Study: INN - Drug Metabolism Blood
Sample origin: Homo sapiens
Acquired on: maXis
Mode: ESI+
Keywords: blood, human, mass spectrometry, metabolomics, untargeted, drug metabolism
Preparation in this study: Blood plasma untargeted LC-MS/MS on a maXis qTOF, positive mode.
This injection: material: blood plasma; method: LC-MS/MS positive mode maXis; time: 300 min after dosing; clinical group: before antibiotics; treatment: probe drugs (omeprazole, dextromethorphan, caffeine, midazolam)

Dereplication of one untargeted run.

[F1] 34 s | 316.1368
strong (>30%): 196.0944
medium (5-30%): 143.0325 150.8841 175.9561 176.1053 182.0465 197.0978 274.9644
weak (<5%): 152.0929 [C5H14NO4+] 272.1511
Assignment: Ion C12H23NNaO7+, likely [M+Na]+ of C12H23NO7; structure open. Class: Carboxylic acids and derivatives. Confidence 0.94.
Possible structures for C12H23NO7 [M+Na]+ (probability): CCC(C)C(NC(C=O)C(O)C(O)C(O)CO)C(=O)O (in silico): 0.13 | CC(C)CC(NC(C=O)C(O)C(O)C(O)CO)C(=O)O: 0.13 | CC(C)CC(NC1OC(CO)C(O)C(O)C1O)C(=O)O: 0.03 | something else: 0.71

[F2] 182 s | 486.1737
strong (>30%): 310.1397 [C17H21NNaO3+]
medium (5-30%): 311.1463 328.1555 [C19H22NO4+] 343.0461 351.0042 360.9462 442.5140 452.0561 483.2275 486.1771 [C23H29NNaO9+ (precursor)]
Assignment: Ion C23H29NNaO9+, likely [M+Na]+ of C23H29NO9; structure open. Another ion of the same compound would help confirm this. Confidence 0.92.

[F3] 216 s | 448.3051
strong (>30%): 309.2552 [C23H33+] 355.2618 [C24H35O2+] 448.3056 [C26H42NO5+ (precursor)]
medium (5-30%): 145.0981 147.1157 [C11H15+] 310.2603 337.2497 [C24H33O+] 373.2798 412.2933 430.3006
Assignment: Composition C26H42NO5+; not identified further. Class: Steroids and steroid derivatives. Confidence 0.98.
